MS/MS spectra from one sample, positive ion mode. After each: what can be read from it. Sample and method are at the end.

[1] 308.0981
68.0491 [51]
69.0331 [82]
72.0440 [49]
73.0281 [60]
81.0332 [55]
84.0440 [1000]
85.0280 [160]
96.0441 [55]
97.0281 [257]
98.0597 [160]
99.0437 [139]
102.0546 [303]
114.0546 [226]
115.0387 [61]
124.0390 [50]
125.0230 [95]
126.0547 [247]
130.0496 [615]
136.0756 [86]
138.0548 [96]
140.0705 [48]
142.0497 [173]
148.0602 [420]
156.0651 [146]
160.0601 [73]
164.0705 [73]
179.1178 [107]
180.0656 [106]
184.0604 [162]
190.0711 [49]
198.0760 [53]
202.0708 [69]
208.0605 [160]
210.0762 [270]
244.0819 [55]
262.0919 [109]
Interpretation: Composition C11H18NO9+; not identified further. Class: Carboxylic acids and derivatives. It comes off at 52 s.
Assigned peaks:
- m/z 68.0491 C4H6N+
- m/z 69.0331 C4H5O+
- m/z 72.0440 C3H6NO+
- m/z 73.0281 C3H5O2+
- m/z 81.0332 C5H5O+
- m/z 84.0440 C4H6NO+
- m/z 85.0280 C4H5O2+
- m/z 96.0441 C5H6NO+
- m/z 97.0281 C5H5O2+
- m/z 98.0597 C5H8NO+
- m/z 99.0437 C5H7O2+
- m/z 102.0546 C4H8NO2+
- m/z 114.0546 C5H8NO2+
- m/z 115.0387 C5H7O3+
- m/z 124.0390 C6H6NO2+
- m/z 125.0230 C6H5O3+
- m/z 126.0547 C6H8NO2+
- m/z 130.0496 C5H8NO3+
- m/z 136.0756 C8H10NO+
- m/z 138.0548 C7H8NO2+
- m/z 140.0705 C7H10NO2+
- m/z 142.0497 C6H8NO3+
- m/z 148.0602 C5H10NO4+
- m/z 156.0651 C7H10NO3+
- m/z 160.0601 C6H10NO4+
- m/z 164.0705 C9H10NO2+
- m/z 180.0656 C9H10NO3+
- m/z 184.0604 C8H10NO4+
- m/z 190.0711 C7H12NO5+
- m/z 198.0760 C9H12NO4+
- m/z 202.0708 C8H12NO5+
- m/z 208.0605 C10H10NO4+
- m/z 210.0762 C10H12NO4+
- m/z 244.0819 C10H14NO6+
- m/z 262.0919 C10H16NO7+

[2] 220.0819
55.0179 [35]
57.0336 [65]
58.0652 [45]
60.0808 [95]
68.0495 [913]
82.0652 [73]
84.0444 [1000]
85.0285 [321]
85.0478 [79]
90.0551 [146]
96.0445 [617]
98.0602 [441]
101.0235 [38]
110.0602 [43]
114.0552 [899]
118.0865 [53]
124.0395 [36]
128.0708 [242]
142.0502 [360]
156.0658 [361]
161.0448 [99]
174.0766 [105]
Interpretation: C8H14NO6+; most likely C8H13NO6 as [M+H]+. No structure assigned. Class: Carboxylic acids and derivatives. It comes off at 52 s.
Assigned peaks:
- m/z 57.0336 C3H5O+
- m/z 58.0652 C3H8N+
- m/z 60.0808 C3H10N+
- m/z 68.0495 C4H6N+
- m/z 82.0652 C5H8N+
- m/z 84.0444 C4H6NO+
- m/z 85.0285 C4H5O2+
- m/z 90.0551 C3H8NO2+
- m/z 96.0445 C5H6NO+
- m/z 98.0602 C5H8NO+
- m/z 110.0602 C6H8NO+
- m/z 114.0552 C5H8NO2+
- m/z 118.0865 C5H12NO2+
- m/z 128.0708 C6H10NO2+
- m/z 142.0502 C6H8NO3+
- m/z 156.0658 C7H10NO3+
- m/z 161.0448 C6H9O5+
- m/z 174.0766 C7H12NO4+
Chance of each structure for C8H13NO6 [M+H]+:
- 37% 2-[(2-methoxyacetyl)amino]pentanedioic acid, COCC(=O)NC(CCC(=O)O)C(=O)O
- 63% not listed

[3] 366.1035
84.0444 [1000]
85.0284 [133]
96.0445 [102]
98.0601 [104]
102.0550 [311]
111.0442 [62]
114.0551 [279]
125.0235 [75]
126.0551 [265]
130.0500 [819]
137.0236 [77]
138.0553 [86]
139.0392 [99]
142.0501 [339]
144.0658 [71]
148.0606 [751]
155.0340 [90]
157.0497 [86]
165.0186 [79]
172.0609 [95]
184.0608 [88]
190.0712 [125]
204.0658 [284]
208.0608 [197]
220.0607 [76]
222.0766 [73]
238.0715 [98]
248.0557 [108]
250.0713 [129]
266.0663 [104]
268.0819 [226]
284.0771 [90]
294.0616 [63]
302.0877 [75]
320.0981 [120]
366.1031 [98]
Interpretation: Composition C13H20NO11+; not identified further. Class: Carboxylic acids and derivatives. It comes off at 49 s.
Assigned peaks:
- m/z 84.0444 C4H6NO+
- m/z 85.0284 C4H5O2+
- m/z 96.0445 C5H6NO+
- m/z 98.0601 C5H8NO+
- m/z 102.0550 C4H8NO2+
- m/z 111.0442 C6H7O2+
- m/z 114.0551 C5H8NO2+
- m/z 125.0235 C6H5O3+
- m/z 126.0551 C6H8NO2+
- m/z 130.0500 C5H8NO3+
- m/z 137.0236 C7H5O3+
- m/z 138.0553 C7H8NO2+
- m/z 139.0392 C7H7O3+
- m/z 142.0501 C6H8NO3+
- m/z 144.0658 C6H10NO3+
- m/z 148.0606 C5H10NO4+
- m/z 155.0340 C7H7O4+
- m/z 157.0497 C7H9O4+
- m/z 165.0186 C8H5O4+
- m/z 172.0609 C7H10NO4+
- m/z 184.0608 C8H10NO4+
- m/z 190.0712 C7H12NO5+
- m/z 204.0658 C11H10NO3+
- m/z 208.0608 C10H10NO4+
- m/z 220.0607 C11H10NO4+
- m/z 222.0766 C11H12NO4+
- m/z 238.0715 C11H12NO5+
- m/z 248.0557 C12H10NO5+
- m/z 250.0713 C12H12NO5+
- m/z 266.0663 C12H12NO6+
- m/z 268.0819 C12H14NO6+
- m/z 284.0771 C12H14NO7+
- m/z 302.0877 C12H16NO8+
- m/z 320.0981 C12H18NO9+
- m/z 366.1031 precursor

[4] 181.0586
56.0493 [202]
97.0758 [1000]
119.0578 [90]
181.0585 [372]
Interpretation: Composition C6H10N2NaO3+; not identified further. This ion alone may not settle the call. It comes off at 48 s.
Assigned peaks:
- m/z 56.0493 C3H6N+
- m/z 97.0758 C5H9N2+
- m/z 119.0578 C5H8N2Na+
- m/z 181.0585 precursor

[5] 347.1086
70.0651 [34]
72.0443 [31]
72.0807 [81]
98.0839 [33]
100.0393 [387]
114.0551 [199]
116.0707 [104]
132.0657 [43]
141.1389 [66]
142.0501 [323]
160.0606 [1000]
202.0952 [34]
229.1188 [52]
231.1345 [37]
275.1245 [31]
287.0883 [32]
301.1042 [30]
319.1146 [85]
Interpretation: Ion formula probably C13H19N2O9+. It comes off at 54 s.
Assigned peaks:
- m/z 72.0807 C4H10N+
- m/z 100.0393 C4H6NO2+
- m/z 114.0551 C5H8NO2+
- m/z 116.0707 C5H10NO2+
- m/z 132.0657 C5H10NO3+
- m/z 142.0501 C6H8NO3+
- m/z 160.0606 C6H10NO4+
- m/z 229.1188 C10H17N2O4+

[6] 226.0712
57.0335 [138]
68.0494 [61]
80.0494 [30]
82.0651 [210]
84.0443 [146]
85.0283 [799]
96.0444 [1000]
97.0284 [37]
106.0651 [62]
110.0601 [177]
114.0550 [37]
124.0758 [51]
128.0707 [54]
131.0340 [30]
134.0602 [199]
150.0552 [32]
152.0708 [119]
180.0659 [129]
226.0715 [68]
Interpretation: Composition C10H12NO5+; not identified further. It comes off at 54 s.
Assigned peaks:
- m/z 57.0335 C3H5O+
- m/z 68.0494 C4H6N+
- m/z 82.0651 C5H8N+
- m/z 84.0443 C4H6NO+
- m/z 85.0283 C4H5O2+
- m/z 96.0444 C5H6NO+
- m/z 106.0651 C7H8N+
- m/z 110.0601 C6H8NO+
- m/z 124.0758 C7H10NO+
- m/z 128.0707 C6H10NO2+
- m/z 134.0602 C8H8NO+
- m/z 152.0708 C8H10NO2+
- m/z 180.0659 C9H10NO3+
- m/z 226.0715 precursor

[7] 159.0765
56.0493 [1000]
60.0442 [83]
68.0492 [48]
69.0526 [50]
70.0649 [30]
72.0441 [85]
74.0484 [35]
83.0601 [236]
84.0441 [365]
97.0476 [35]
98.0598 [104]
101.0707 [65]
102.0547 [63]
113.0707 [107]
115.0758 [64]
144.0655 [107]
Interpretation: Composition C6H11N2O3+; not identified further. It comes off at 50 s.
Assigned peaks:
- m/z 56.0493 C3H6N+
- m/z 60.0442 C2H6NO+
- m/z 68.0492 C4H6N+
- m/z 72.0441 C3H6NO+
- m/z 83.0601 C4H7N2+
- m/z 84.0441 C4H6NO+
- m/z 98.0598 C5H8NO+
- m/z 101.0707 C4H9N2O+
- m/z 102.0547 C4H8NO2+
- m/z 113.0707 C5H9N2O+

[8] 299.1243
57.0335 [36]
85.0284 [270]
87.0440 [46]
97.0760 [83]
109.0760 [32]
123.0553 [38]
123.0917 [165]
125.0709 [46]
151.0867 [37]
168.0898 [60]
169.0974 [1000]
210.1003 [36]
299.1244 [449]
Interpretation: Composition C13H19N2O6+; not identified further. Class: Carboxylic acids and derivatives. It comes off at 53 s.
Assigned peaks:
- m/z 85.0284 C4H5O2+
- m/z 87.0440 C4H7O2+
- m/z 97.0760 C5H9N2+
- m/z 123.0917 C7H11N2+
- m/z 125.0709 C6H9N2O+
- m/z 169.0974 C8H13N2O2+
- m/z 299.1244 precursor

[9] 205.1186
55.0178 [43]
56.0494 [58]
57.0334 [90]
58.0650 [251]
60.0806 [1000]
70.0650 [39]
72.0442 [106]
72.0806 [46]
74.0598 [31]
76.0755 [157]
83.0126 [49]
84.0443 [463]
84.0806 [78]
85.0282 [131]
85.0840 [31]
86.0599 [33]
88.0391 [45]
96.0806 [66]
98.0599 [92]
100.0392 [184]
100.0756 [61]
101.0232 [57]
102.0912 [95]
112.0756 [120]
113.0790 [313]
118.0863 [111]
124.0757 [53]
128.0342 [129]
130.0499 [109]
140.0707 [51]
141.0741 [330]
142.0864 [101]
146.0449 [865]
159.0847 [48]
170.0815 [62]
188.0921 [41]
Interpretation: Composition C8H17N2O4+; not identified further. Class: Carboxylic acids and derivatives. It comes off at 50 s.
Assigned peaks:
- m/z 55.0178 C3H3O+
- m/z 56.0494 C3H6N+
- m/z 57.0334 C3H5O+
- m/z 58.0650 C3H8N+
- m/z 60.0806 C3H10N+
- m/z 72.0442 C3H6NO+
- m/z 72.0806 C4H10N+
- m/z 76.0755 C3H10NO+
- m/z 83.0126 C4H3O2+
- m/z 84.0443 C4H6NO+
- m/z 84.0806 C5H10N+
- m/z 85.0282 C4H5O2+
- m/z 88.0391 C3H6NO2+
- m/z 96.0806 C6H10N+
- m/z 98.0599 C5H8NO+
- m/z 100.0392 C4H6NO2+
- m/z 100.0756 C5H10NO+
- m/z 101.0232 C4H5O3+
- m/z 102.0912 C5H12NO+
- m/z 112.0756 C6H10NO+
- m/z 118.0863 C5H12NO2+
- m/z 124.0757 C7H10NO+
- m/z 128.0342 C5H6NO3+
- m/z 130.0499 C5H8NO3+
- m/z 140.0707 C7H10NO2+
- m/z 142.0864 C7H12NO2+
- m/z 146.0449 C5H8NO4+
- m/z 170.0815 C8H12NO3+
- m/z 188.0921 C8H14NO4+

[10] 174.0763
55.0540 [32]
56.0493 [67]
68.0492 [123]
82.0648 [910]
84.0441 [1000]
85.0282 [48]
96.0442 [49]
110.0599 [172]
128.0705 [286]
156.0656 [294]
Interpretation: Composition C7H12NO4+; not identified further. Class: Carboxylic acids and derivatives. Possibly formed in the source. It comes off at 54 s.
Assigned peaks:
- m/z 56.0493 C3H6N+
- m/z 68.0492 C4H6N+
- m/z 82.0648 C5H8N+
- m/z 84.0441 C4H6NO+
- m/z 85.0282 C4H5O2+
- m/z 96.0442 C5H6NO+
- m/z 110.0599 C6H8NO+
- m/z 128.0705 C6H10NO2+
- m/z 156.0656 C7H10NO3+

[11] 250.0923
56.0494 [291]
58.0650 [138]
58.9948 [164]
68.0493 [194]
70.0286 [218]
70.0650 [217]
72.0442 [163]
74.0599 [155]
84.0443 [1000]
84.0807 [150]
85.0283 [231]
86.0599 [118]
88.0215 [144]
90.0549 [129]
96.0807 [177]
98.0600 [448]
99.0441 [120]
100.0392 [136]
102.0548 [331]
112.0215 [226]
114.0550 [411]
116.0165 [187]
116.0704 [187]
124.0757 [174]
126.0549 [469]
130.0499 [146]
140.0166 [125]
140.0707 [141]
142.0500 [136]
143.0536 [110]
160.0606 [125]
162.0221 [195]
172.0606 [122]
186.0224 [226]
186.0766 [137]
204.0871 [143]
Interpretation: C9H16NO7+; most likely C9H15NO7 as [M+H]+. No structure assigned. It comes off at 52 s.
Assigned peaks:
- m/z 56.0494 C3H6N+
- m/z 58.0650 C3H8N+
- m/z 68.0493 C4H6N+
- m/z 70.0286 C3H4NO+
- m/z 70.0650 C4H8N+
- m/z 72.0442 C3H6NO+
- m/z 74.0599 C3H8NO+
- m/z 84.0443 C4H6NO+
- m/z 84.0807 C5H10N+
- m/z 85.0283 C4H5O2+
- m/z 86.0599 C4H8NO+
- m/z 90.0549 C3H8NO2+
- m/z 96.0807 C6H10N+
- m/z 98.0600 C5H8NO+
- m/z 99.0441 C5H7O2+
- m/z 100.0392 C4H6NO2+
- m/z 102.0548 C4H8NO2+
- m/z 114.0550 C5H8NO2+
- m/z 116.0704 C5H10NO2+
- m/z 124.0757 C7H10NO+
- m/z 126.0549 C6H8NO2+
- m/z 130.0499 C5H8NO3+
- m/z 140.0707 C7H10NO2+
- m/z 142.0500 C6H8NO3+
- m/z 160.0606 C6H10NO4+
- m/z 172.0606 C7H10NO4+
- m/z 186.0766 C8H12NO4+
- m/z 204.0871 C8H14NO5+
Chance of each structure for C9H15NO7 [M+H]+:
- 26% CC(O)C(NC(CCC(=O)O)C(=O)O)C(=O)O
- 4% CC(N=CC1(O)OCC(O)C(O)C1O)C(=O)O
- 70% not listed

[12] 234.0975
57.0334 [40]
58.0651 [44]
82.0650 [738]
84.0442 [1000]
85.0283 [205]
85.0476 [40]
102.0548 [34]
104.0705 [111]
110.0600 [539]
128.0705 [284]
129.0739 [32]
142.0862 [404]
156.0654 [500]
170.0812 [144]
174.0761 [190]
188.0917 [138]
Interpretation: C9H16NO6+; most likely C9H15NO6 as [M+H]+. No structure assigned. Class: Carboxylic acids and derivatives. It comes off at 54 s.
Assigned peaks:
- m/z 57.0334 C3H5O+
- m/z 58.0651 C3H8N+
- m/z 82.0650 C5H8N+
- m/z 84.0442 C4H6NO+
- m/z 85.0283 C4H5O2+
- m/z 104.0705 C4H10NO2+
- m/z 110.0600 C6H8NO+
- m/z 128.0705 C6H10NO2+
- m/z 142.0862 C7H12NO2+
- m/z 156.0654 C7H10NO3+
- m/z 170.0812 C8H12NO3+
- m/z 174.0761 C7H12NO4+
- m/z 188.0917 C8H14NO4+
Chance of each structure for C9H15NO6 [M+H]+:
- 15% COC(=O)C(C)NC(CCC(=O)O)C(=O)O (in silico)
- 85% not listed

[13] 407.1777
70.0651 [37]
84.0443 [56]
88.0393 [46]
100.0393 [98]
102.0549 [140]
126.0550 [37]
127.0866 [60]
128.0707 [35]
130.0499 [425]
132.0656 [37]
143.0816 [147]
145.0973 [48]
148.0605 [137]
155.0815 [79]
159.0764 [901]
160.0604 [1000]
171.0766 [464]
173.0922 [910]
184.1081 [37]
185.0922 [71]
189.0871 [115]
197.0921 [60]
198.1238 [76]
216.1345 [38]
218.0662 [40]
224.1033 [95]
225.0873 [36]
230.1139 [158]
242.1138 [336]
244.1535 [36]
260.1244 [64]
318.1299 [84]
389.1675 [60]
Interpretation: C15H27N4O9+; most likely C15H26N4O9 as [M+H]+. No structure assigned. Class: Carboxylic acids and derivatives. It comes off at 49 s.
Assigned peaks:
- m/z 84.0443 C4H6NO+
- m/z 88.0393 C3H6NO2+
- m/z 100.0393 C4H6NO2+
- m/z 102.0549 C4H8NO2+
- m/z 127.0866 C6H11N2O+
- m/z 130.0499 C5H8NO3+
- m/z 143.0816 C6H11N2O2+
- m/z 145.0973 C6H13N2O2+
- m/z 148.0605 C5H10NO4+
- m/z 155.0815 C7H11N2O2+
- m/z 159.0764 C6H11N2O3+
- m/z 160.0604 C6H10NO4+
- m/z 171.0766 C7H11N2O3+
- m/z 173.0922 C7H13N2O3+
- m/z 185.0922 C8H13N2O3+
- m/z 189.0871 C7H13N2O4+
- m/z 197.0921 C9H13N2O3+
- m/z 198.1238 C9H16N3O2+
- m/z 224.1033 C10H14N3O3+
- m/z 230.1139 C9H16N3O4+
- m/z 242.1138 C10H16N3O4+
- m/z 260.1244 C10H18N3O5+
- m/z 318.1299 C12H20N3O7+
- m/z 389.1675 C15H25N4O8+
Chance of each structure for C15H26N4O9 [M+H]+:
- 11% CNC(=O)CN(CCN(CCN(CC(=O)O)CC(=O)O)CC(=O)O)CC(=O)O
- 89% not listed

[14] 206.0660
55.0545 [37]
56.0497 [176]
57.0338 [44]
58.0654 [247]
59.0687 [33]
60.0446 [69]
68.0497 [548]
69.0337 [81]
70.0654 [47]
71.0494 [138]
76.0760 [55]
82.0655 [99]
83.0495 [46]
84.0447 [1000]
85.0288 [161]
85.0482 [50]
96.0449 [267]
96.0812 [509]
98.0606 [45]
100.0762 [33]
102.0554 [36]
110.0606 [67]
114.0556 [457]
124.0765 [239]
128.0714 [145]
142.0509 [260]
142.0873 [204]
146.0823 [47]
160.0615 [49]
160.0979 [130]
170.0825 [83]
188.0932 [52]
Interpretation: C7H12NO6+; most likely C7H11NO6 as [M+H]+. No structure assigned. Class: Carboxylic acids and derivatives. It comes off at 51 s.
Assigned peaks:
- m/z 56.0497 C3H6N+
- m/z 57.0338 C3H5O+
- m/z 58.0654 C3H8N+
- m/z 60.0446 C2H6NO+
- m/z 68.0497 C4H6N+
- m/z 69.0337 C4H5O+
- m/z 70.0654 C4H8N+
- m/z 71.0494 C4H7O+
- m/z 76.0760 C3H10NO+
- m/z 82.0655 C5H8N+
- m/z 83.0495 C5H7O+
- m/z 84.0447 C4H6NO+
- m/z 85.0288 C4H5O2+
- m/z 96.0449 C5H6NO+
- m/z 98.0606 C5H8NO+
- m/z 110.0606 C6H8NO+
- m/z 114.0556 C5H8NO2+
- m/z 128.0714 C6H10NO2+
Chance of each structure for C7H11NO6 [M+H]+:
- 49% 2-(carboxymethylamino)pentanedioic acid, O=C(O)CCC(NCC(=O)O)C(=O)O
- 51% not listed

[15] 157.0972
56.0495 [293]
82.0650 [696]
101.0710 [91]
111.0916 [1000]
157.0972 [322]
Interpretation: C7H13N2O2+; most likely C7H12N2O2 as [M+H]+. No structure assigned. Class: Carboxylic acids and derivatives. It comes off at 53 s.
Assigned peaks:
- m/z 56.0495 C3H6N+
- m/z 82.0650 C5H8N+
- m/z 101.0710 C4H9N2O+
- m/z 111.0916 C6H11N2+
- m/z 157.0972 precursor
Chance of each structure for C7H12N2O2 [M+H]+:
- 15% 2-ethyl-1,4,5,6-tetrahydropyrimidine-6-carboxylic acid, CCC1=NCCC(C(=O)O)N1
- 5% 3,8-diazabicyclo[3.2.1]octane-2-carboxylic acid, O=C(O)C1NCC2CCC1N2
- 80% not listed

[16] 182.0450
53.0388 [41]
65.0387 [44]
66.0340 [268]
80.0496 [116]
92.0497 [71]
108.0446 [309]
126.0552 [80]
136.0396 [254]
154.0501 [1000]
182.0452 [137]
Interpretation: Composition C8H8NO4+; not identified further. Class: Pyridines and derivatives. It comes off at 54 s.
Assigned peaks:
- m/z 53.0388 C4H5+
- m/z 65.0387 C5H5+
- m/z 66.0340 C4H4N+
- m/z 80.0496 C5H6N+
- m/z 92.0497 C6H6N+
- m/z 108.0446 C6H6NO+
- m/z 126.0552 C6H8NO2+
- m/z 136.0396 C7H6NO2+
- m/z 154.0501 C7H8NO3+
- m/z 182.0452 precursor

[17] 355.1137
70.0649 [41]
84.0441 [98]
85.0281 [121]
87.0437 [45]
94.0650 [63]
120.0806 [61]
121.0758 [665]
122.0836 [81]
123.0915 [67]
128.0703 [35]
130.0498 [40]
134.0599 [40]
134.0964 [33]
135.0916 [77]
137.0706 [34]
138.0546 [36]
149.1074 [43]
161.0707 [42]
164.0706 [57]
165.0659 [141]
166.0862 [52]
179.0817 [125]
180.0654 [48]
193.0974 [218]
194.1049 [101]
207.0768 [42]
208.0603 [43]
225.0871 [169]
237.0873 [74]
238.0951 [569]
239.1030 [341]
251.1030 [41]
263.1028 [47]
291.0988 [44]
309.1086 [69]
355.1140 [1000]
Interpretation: C15H19N2O8+; most likely C15H18N2O8 as [M+H]+. No structure assigned. Class: Carboxylic acids and derivatives. It comes off at 53 s.
Assigned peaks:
- m/z 70.0649 C4H8N+
- m/z 84.0441 C4H6NO+
- m/z 85.0281 C4H5O2+
- m/z 87.0437 C4H7O2+
- m/z 94.0650 C6H8N+
- m/z 120.0806 C8H10N+
- m/z 121.0758 C7H9N2+
- m/z 122.0836 C7H10N2+•
- m/z 123.0915 C7H11N2+
- m/z 128.0703 C6H10NO2+
- m/z 130.0498 C5H8NO3+
- m/z 134.0599 C8H8NO+
- m/z 134.0964 C9H12N+
- m/z 135.0916 C8H11N2+
- m/z 137.0706 C7H9N2O+
- m/z 138.0546 C7H8NO2+
- m/z 149.1074 C9H13N2+
- m/z 161.0707 C9H9N2O+
- m/z 164.0706 C9H10NO2+
- m/z 165.0659 C8H9N2O2+
- m/z 166.0862 C9H12NO2+
- m/z 179.0817 C9H11N2O2+
- m/z 180.0654 C9H10NO3+
- m/z 193.0974 C10H13N2O2+
- m/z 194.1049 C10H14N2O2+•
- m/z 207.0768 C10H11N2O3+
- m/z 208.0603 C10H10NO4+
- m/z 225.0871 C10H13N2O4+
- m/z 237.0873 C11H13N2O4+
- m/z 238.0951 C11H14N2O4+•
- m/z 239.1030 C11H15N2O4+
- m/z 251.1030 C12H15N2O4+
- m/z 263.1028 C13H15N2O4+
- m/z 309.1086 C14H17N2O6+
- m/z 355.1140 precursor

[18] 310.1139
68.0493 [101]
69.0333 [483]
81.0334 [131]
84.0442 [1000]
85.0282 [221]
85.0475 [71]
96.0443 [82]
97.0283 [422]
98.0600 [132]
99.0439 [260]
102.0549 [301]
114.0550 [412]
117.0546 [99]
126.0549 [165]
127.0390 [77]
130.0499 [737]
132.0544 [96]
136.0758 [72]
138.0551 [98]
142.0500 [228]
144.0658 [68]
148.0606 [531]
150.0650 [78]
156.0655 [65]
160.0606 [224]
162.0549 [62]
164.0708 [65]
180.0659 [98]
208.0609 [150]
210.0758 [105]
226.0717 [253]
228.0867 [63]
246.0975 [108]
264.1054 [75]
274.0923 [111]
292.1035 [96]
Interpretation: C11H20NO9+; most likely C11H19NO9 as [M+H]+. No structure assigned. Class: Carboxylic acids and derivatives. It comes off at 50 s.
Assigned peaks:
- m/z 68.0493 C4H6N+
- m/z 69.0333 C4H5O+
- m/z 81.0334 C5H5O+
- m/z 84.0442 C4H6NO+
- m/z 85.0282 C4H5O2+
- m/z 96.0443 C5H6NO+
- m/z 97.0283 C5H5O2+
- m/z 98.0600 C5H8NO+
- m/z 99.0439 C5H7O2+
- m/z 102.0549 C4H8NO2+
- m/z 114.0550 C5H8NO2+
- m/z 117.0546 C5H9O3+
- m/z 126.0549 C6H8NO2+
- m/z 127.0390 C6H7O3+
- m/z 130.0499 C5H8NO3+
- m/z 136.0758 C8H10NO+
- m/z 138.0551 C7H8NO2+
- m/z 142.0500 C6H8NO3+
- m/z 144.0658 C6H10NO3+
- m/z 148.0606 C5H10NO4+
- m/z 156.0655 C7H10NO3+
- m/z 160.0606 C6H10NO4+
- m/z 162.0549 C9H8NO2+
- m/z 164.0708 C9H10NO2+
- m/z 180.0659 C9H10NO3+
- m/z 208.0609 C10H10NO4+
- m/z 210.0758 C10H12NO4+
- m/z 228.0867 C10H14NO5+
- m/z 246.0975 C10H16NO6+
- m/z 274.0923 C11H16NO7+
Chance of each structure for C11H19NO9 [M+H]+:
- 35% O=C(O)CCC(NCC(=O)C(O)C(O)C(O)CO)C(=O)O
- 65% not listed

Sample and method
Organism: Amycolatopsis japonicum
Instrument: Orbitrap ID-X
Preparation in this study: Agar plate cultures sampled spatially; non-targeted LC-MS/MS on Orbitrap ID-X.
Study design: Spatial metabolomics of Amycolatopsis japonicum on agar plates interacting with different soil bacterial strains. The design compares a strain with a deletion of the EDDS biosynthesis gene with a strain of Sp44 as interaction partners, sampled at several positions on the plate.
Run details: setting: agar plate
Study: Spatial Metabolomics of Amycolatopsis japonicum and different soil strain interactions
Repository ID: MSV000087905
